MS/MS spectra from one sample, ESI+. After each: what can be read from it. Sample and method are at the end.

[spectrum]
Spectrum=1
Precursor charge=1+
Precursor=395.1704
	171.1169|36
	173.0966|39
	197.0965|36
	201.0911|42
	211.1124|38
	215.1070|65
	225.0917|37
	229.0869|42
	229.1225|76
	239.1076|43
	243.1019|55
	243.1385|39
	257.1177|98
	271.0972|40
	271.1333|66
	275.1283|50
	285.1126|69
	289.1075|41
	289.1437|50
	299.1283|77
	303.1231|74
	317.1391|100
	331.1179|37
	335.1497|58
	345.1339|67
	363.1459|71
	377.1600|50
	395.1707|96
Ion formula C20H27O8+; adduct and structure open. RT = 412 s.
Fragment ions: 395.1707 = C20H27O8+ precursor; 377.1600 = C20H25O7+ (loss of H2O); 363.1459 = C19H23O7+ (loss of CH4O); 345.1339 = C19H21O6+ (loss of CH6O2); 335.1497 = C18H23O6+ (loss of C2H4O2); 331.1179 = C18H19O6+ (loss of C2H8O2); 317.1391 = C18H21O5+ (loss of C2H6O3); 303.1231 = C17H19O5+ (loss of C3H8O3); 299.1283 = C18H19O4+ (loss of C2H8O4); 289.1437 = C17H21O4+; 289.1075 = C16H17O5+; 285.1126 = C17H17O4+; 275.1283 = C16H19O4+; 271.1333 = C17H19O3+; 257.1177 = C16H17O3+; 243.1385 = C16H19O2+; 243.1019 = C15H15O3+; 229.1225 = C15H17O2+; 229.0869 = C14H13O3+; 215.1070 = C14H15O2+; 211.1124 = C15H15O+; 201.0911 = C13H13O2+; 197.0965 = C14H13O+; 173.0966 = C12H13O+; 171.1169 = C13H15+

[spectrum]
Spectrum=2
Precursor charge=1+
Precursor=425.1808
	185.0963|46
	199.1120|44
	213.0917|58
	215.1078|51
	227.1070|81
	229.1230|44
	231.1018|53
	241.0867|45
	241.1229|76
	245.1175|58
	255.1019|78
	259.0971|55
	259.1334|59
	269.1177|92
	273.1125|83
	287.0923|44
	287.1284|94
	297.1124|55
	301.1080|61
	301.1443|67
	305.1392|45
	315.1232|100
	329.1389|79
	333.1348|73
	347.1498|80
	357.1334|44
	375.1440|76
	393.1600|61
Ion formula C21H29O9+; adduct and structure open. RT = 412 s.
Fragment ions: 375.1440 = C20H23O7+ (loss of CH6O2); 357.1334 = C20H21O6+ (loss of CH8O3); 347.1498 = C19H23O6+ (loss of C2H6O3); 333.1348 = C18H21O6+ (loss of C3H8O3); 329.1389 = C19H21O5+ (loss of C2H8O4); 315.1232 = C18H19O5+; 305.1392 = C17H21O5+; 301.1443 = C18H21O4+; 297.1124 = C18H17O4+; 287.1284 = C17H19O4+; 273.1125 = C16H17O4+; 259.1334 = C16H19O3+; 259.0971 = C15H15O4+; 245.1175 = C15H17O3+; 241.1229 = C16H17O2+; 231.1018 = C14H15O3+; 229.1230 = C15H17O2+; 227.1070 = C15H15O2+; 215.1078 = C14H15O2+; 213.0917 = C14H13O2+; 199.1120 = C14H15O+; 185.0963 = C13H13O+

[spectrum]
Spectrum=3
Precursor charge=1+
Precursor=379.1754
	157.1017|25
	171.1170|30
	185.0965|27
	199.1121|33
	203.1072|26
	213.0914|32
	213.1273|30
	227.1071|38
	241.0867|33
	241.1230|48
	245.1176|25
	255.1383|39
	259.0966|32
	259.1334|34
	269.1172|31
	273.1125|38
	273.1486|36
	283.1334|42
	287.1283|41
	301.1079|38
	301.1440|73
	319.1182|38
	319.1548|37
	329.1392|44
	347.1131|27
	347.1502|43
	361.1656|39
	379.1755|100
Ion formula C20H27O7+; adduct and structure open. RT = 416 s.
Fragment ions: 379.1755 = C20H27O7+ precursor; 361.1656 = C20H25O6+ (loss of H2O); 347.1502 = C19H23O6+ (loss of CH4O); 329.1392 = C19H21O5+ (loss of CH6O2); 319.1548 = C18H23O5+ (loss of C2H4O2); 319.1182 = C17H19O6+ (loss of C3H8O); 301.1440 = C18H21O4+ (loss of C2H6O3); 301.1079 = C17H17O5+ (loss of C3H10O2); 287.1283 = C17H19O4+ (loss of C3H8O3); 283.1334 = C18H19O3+ (loss of C2H8O4); 273.1486 = C17H21O3+; 273.1125 = C16H17O4+; 269.1172 = C17H17O3+; 259.1334 = C16H19O3+; 259.0966 = C15H15O4+; 255.1383 = C17H19O2+; 245.1176 = C15H17O3+; 241.1230 = C16H17O2+; 227.1071 = C15H15O2+; 213.1273 = C15H17O+; 213.0914 = C14H13O2+; 203.1072 = C13H15O2+; 199.1121 = C14H15O+; 185.0965 = C13H13O+; 171.1170 = C13H15+; 157.1017 = C12H13+

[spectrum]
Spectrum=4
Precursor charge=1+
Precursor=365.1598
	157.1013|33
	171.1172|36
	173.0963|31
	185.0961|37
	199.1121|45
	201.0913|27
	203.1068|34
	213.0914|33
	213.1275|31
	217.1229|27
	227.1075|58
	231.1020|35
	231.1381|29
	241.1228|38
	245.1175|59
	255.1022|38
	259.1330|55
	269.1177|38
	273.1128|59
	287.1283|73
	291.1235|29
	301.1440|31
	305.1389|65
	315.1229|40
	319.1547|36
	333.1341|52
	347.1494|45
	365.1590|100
Ion formula C19H25O7+; adduct and structure open. RT = 417 s.
Fragment ions: 365.1590 = C19H25O7+ precursor; 347.1494 = C19H23O6+ (loss of H2O); 333.1341 = C18H21O6+ (loss of CH4O); 319.1547 = C18H23O5+ (loss of CH2O2); 315.1229 = C18H19O5+ (loss of CH6O2); 305.1389 = C17H21O5+ (loss of C2H4O2); 301.1440 = C18H21O4+ (loss of CH2O2 + H2O); 291.1235 = C16H19O5+ (loss of C3H6O2); 287.1283 = C17H19O4+ (loss of C2H6O3); 273.1128 = C16H17O4+ (loss of C3H8O3); 269.1177 = C17H17O3+ (loss of C2H8O4); 259.1330 = C16H19O3+; 255.1022 = C16H15O3+; 245.1175 = C15H17O3+; 241.1228 = C16H17O2+; 231.1381 = C15H19O2+; 231.1020 = C14H15O3+; 227.1075 = C15H15O2+; 217.1229 = C14H17O2+; 213.1275 = C15H17O+; 213.0914 = C14H13O2+; 203.1068 = C13H15O2+; 201.0913 = C13H13O2+; 199.1121 = C14H15O+; 185.0961 = C13H13O+; 173.0963 = C12H13O+; 171.1172 = C13H15+; 157.1013 = C12H13+

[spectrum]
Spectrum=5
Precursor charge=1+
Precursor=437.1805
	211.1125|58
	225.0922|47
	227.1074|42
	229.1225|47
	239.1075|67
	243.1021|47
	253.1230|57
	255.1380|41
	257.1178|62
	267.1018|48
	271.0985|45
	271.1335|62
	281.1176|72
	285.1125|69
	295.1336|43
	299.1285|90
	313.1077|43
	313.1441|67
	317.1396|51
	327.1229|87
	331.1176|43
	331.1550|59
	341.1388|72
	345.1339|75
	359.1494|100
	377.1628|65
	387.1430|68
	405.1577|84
Ion formula C22H29O9+; adduct and structure open. RT = 419 s.
Fragment ions: 387.1430 = C21H23O7+ (loss of CH6O2); 359.1494 = C20H23O6+ (loss of C2H6O3); 345.1339 = C19H21O6+ (loss of C3H8O3); 341.1388 = C20H21O5+ (loss of C2H8O4); 331.1550 = C19H23O5+; 331.1176 = C18H19O6+; 327.1229 = C19H19O5+; 317.1396 = C18H21O5+; 313.1441 = C19H21O4+; 299.1285 = C18H19O4+; 295.1336 = C19H19O3+; 285.1125 = C17H17O4+; 271.1335 = C17H19O3+; 257.1178 = C16H17O3+; 255.1380 = C17H19O2+; 253.1230 = C17H17O2+; 243.1021 = C15H15O3+; 239.1075 = C16H15O2+; 229.1225 = C15H17O2+; 227.1074 = C15H15O2+; 225.0922 = C15H13O2+; 211.1125 = C15H15O+

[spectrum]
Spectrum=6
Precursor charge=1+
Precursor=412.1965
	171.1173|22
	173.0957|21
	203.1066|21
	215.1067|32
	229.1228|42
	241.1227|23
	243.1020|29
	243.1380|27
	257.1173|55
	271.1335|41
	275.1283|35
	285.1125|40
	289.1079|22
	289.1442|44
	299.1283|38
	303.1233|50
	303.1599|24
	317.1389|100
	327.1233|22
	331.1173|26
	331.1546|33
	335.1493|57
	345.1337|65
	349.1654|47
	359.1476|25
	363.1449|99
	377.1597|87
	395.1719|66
Likely formula C20H26O8 ([M+NH4]+, ion C20H30NO8+). RT = 424 s.
Fragment ions: 395.1719 = C20H27O8+ (loss of NH3); 377.1597 = C20H25O7+ (loss of H2O + NH3); 363.1449 = C19H23O7+ (loss of CH7NO); 349.1654 = C19H25O6+ (loss of CH5NO2); 345.1337 = C19H21O6+ (loss of CH9NO2); 335.1493 = C18H23O6+ (loss of C2H7NO2); 331.1546 = C19H23O5+ (loss of CH7NO3); 331.1173 = C18H19O6+ (loss of C2H11NO2); 327.1233 = C19H19O5+ (loss of CH11NO3); 317.1389 = C18H21O5+ (loss of C2H9NO3); 303.1599 = C18H23O4+; 303.1233 = C17H19O5+; 299.1283 = C18H19O4+; 289.1442 = C17H21O4+; 285.1125 = C17H17O4+; 275.1283 = C16H19O4+; 271.1335 = C17H19O3+; 243.1380 = C16H19O2+; 229.1228 = C15H17O2+; 215.1067 = C14H15O2+; 203.1066 = C13H15O2+; 173.0957 = C12H13O+; 171.1173 = C13H15+

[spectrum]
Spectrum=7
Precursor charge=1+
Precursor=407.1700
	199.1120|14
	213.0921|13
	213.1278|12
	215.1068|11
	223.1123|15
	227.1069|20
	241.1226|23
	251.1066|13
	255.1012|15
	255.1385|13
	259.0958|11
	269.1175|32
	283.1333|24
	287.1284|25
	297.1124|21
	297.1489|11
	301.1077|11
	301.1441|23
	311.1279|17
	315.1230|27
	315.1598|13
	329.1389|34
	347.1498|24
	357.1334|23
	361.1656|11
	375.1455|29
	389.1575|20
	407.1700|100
Ion formula C21H27O8+; adduct and structure open. RT = 425 s.
Fragment ions: 407.1700 = C21H27O8+ precursor; 375.1455 = C20H23O7+ (loss of CH4O); 361.1656 = C20H25O6+ (loss of CH2O2); 357.1334 = C20H21O6+ (loss of CH6O2); 347.1498 = C19H23O6+ (loss of C2H4O2); 329.1389 = C19H21O5+ (loss of C2H6O3); 315.1598 = C19H23O4+ (loss of C2H4O4); 315.1230 = C18H19O5+ (loss of C3H8O3); 311.1279 = C19H19O4+ (loss of C2H8O4); 301.1441 = C18H21O4+; 301.1077 = C17H17O5+; 297.1489 = C19H21O3+; 297.1124 = C18H17O4+; 287.1284 = C17H19O4+; 283.1333 = C18H19O3+; 269.1175 = C17H17O3+; 255.1385 = C17H19O2+; 255.1012 = C16H15O3+; 241.1226 = C16H17O2+; 227.1069 = C15H15O2+; 223.1123 = C16H15O+; 215.1068 = C14H15O2+; 213.1278 = C15H17O+; 213.0921 = C14H13O2+; 199.1120 = C14H15O+

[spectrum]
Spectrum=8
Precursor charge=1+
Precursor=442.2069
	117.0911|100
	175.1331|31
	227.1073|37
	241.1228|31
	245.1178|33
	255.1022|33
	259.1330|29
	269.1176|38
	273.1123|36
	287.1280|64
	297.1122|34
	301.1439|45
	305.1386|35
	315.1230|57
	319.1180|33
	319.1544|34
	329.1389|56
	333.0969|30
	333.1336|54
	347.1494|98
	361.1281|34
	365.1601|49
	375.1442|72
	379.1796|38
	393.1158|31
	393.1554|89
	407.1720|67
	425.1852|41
Likely formula C21H28O9 ([M+NH4]+, ion C21H32NO9+). RT = 425 s.
Fragment ions: 407.1720 = C21H27O8+ (loss of H2O + NH3); 393.1554 = C20H25O8+ (loss of CH7NO); 375.1442 = C20H23O7+ (loss of CH9NO2); 365.1601 = C19H25O7+ (loss of C2H7NO2); 361.1281 = C19H21O7+ (loss of C2H11NO2); 347.1494 = C19H23O6+ (loss of C2H9NO3); 333.1336 = C18H21O6+; 329.1389 = C19H21O5+; 319.1544 = C18H23O5+; 315.1230 = C18H19O5+; 305.1386 = C17H21O5+; 301.1439 = C18H21O4+; 297.1122 = C18H17O4+; 259.1330 = C16H19O3+; 245.1178 = C15H17O3+; 241.1228 = C16H17O2+; 227.1073 = C15H15O2+; 175.1331 = C9H19O3+; 117.0911 = C6H13O2+

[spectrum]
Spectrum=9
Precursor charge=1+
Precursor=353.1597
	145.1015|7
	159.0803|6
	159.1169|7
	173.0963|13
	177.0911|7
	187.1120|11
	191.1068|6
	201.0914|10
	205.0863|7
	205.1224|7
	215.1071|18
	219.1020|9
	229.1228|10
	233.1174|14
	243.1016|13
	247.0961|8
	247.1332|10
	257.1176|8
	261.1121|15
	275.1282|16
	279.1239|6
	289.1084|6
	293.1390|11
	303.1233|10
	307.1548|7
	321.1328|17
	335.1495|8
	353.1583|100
Likely formula C18H24O7 ([M+H]+, ion C18H25O7+). RT = 429 s.
Fragment ions: 353.1583 = C18H25O7+ precursor; 335.1495 = C18H23O6+ (loss of H2O); 321.1328 = C17H21O6+ (loss of CH4O); 307.1548 = C17H23O5+ (loss of CH2O2); 303.1233 = C17H19O5+ (loss of CH6O2); 293.1390 = C16H21O5+ (loss of C2H4O2); 289.1084 = C16H17O5+ (loss of C2H8O2); 279.1239 = C15H19O5+ (loss of C3H6O2); 275.1282 = C16H19O4+ (loss of C2H6O3); 261.1121 = C15H17O4+ (loss of C3H8O3); 257.1176 = C16H17O3+ (loss of C2H8O4); 247.1332 = C15H19O3+; 247.0961 = C14H15O4+; 243.1016 = C15H15O3+; 233.1174 = C14H17O3+; 229.1228 = C15H17O2+; 219.1020 = C13H15O3+; 215.1071 = C14H15O2+; 205.1224 = C13H17O2+; 205.0863 = C12H13O3+; 201.0914 = C13H13O2+; 191.1068 = C12H15O2+; 187.1120 = C13H15O+; 177.0911 = C11H13O2+; 173.0963 = C12H13O+; 159.1169 = C12H15+; 159.0803 = C11H11O+; 145.1015 = C11H13+

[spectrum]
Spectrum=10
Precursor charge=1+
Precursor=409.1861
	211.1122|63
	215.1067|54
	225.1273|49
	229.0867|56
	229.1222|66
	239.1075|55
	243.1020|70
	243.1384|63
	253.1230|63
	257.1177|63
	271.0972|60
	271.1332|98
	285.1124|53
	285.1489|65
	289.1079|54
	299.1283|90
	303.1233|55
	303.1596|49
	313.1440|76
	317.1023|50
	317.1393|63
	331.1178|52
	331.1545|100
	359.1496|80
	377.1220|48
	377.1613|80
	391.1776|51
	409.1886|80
Likely formula C21H28O8 ([M+H]+, ion C21H29O8+). RT = 431 s.
Fragment ions: 409.1886 = C21H29O8+ precursor; 377.1613 = C20H25O7+ (loss of CH4O); 359.1496 = C20H23O6+ (loss of CH6O2); 331.1545 = C19H23O5+ (loss of C2H6O3); 331.1178 = C18H19O6+ (loss of C3H10O2); 317.1393 = C18H21O5+ (loss of C3H8O3); 313.1440 = C19H21O4+ (loss of C2H8O4); 303.1596 = C18H23O4+; 303.1233 = C17H19O5+; 299.1283 = C18H19O4+; 289.1079 = C16H17O5+; 285.1489 = C18H21O3+; 271.1332 = C17H19O3+; 257.1177 = C16H17O3+; 243.1384 = C16H19O2+; 243.1020 = C15H15O3+; 229.1222 = C15H17O2+; 229.0867 = C14H13O3+; 225.1273 = C16H17O+; 215.1067 = C14H15O2+; 211.1122 = C15H15O+

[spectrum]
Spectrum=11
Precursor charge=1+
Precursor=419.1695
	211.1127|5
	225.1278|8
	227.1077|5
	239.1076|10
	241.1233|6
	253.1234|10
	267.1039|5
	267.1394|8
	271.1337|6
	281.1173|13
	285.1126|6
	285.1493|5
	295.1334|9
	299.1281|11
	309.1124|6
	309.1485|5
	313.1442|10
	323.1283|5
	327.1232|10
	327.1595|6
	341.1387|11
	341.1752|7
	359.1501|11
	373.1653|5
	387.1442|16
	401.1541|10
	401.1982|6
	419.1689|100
Ion formula C22H27O8+; adduct and structure open. RT = 436 s.
Fragment ions: 419.1689 = C22H27O8+ precursor; 387.1442 = C21H23O7+ (loss of CH4O); 373.1653 = C21H25O6+ (loss of CH2O2); 359.1501 = C20H23O6+ (loss of C2H4O2); 341.1752 = C21H25O4+ (loss of CH2O4); 341.1387 = C20H21O5+ (loss of C2H6O3); 327.1595 = C20H23O4+ (loss of C2H4O4); 327.1232 = C19H19O5+ (loss of C3H8O3); 323.1283 = C20H19O4+ (loss of C2H8O4); 313.1442 = C19H21O4+; 309.1485 = C20H21O3+; 309.1124 = C19H17O4+; 299.1281 = C18H19O4+; 295.1334 = C19H19O3+; 285.1493 = C18H21O3+; 285.1126 = C17H17O4+; 281.1173 = C18H17O3+; 271.1337 = C17H19O3+; 267.1394 = C18H19O2+; 253.1234 = C17H17O2+; 241.1233 = C16H17O2+; 239.1076 = C16H15O2+; 227.1077 = C15H15O2+; 225.1278 = C16H17O+; 211.1127 = C15H15O+

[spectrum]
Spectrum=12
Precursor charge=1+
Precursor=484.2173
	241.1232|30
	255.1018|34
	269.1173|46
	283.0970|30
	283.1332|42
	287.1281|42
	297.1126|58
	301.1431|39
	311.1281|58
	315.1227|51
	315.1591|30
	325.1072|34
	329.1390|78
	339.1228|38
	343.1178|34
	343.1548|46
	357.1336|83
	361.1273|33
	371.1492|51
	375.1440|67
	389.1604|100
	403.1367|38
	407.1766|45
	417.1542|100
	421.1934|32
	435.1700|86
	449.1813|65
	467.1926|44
Ion formula C23H34NO10+; adduct and structure open. RT = 438 s.
Fragment ions: 467.1926 = C23H31O10+ (loss of NH3); 449.1813 = C23H29O9+ (loss of H2O + NH3); 421.1934 = C18H31NO10+•; 417.1542 = C22H25O8+ (loss of CH9NO2); 389.1604 = C21H25O7+ (loss of C2H9NO3); 375.1440 = C20H23O7+; 371.1492 = C21H23O6+; 357.1336 = C20H21O6+; 343.1548 = C20H23O5+; 339.1228 = C20H19O5+; 315.1591 = C19H23O4+; 301.1431 = C18H21O4+; 287.1281 = C17H19O4+; 255.1018 = C16H15O3+; 241.1232 = C16H17O2+

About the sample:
Source given for the study: environmental samples
Mass spectrometer: Q Exactive
Study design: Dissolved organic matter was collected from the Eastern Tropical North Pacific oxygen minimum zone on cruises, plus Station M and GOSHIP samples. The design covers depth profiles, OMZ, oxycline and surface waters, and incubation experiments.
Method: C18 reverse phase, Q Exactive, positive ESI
Extract: solid phase extraction (PPL), methanol
Material: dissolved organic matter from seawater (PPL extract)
Setting: Station M
Project: Lab ETNP 2017 and 2018
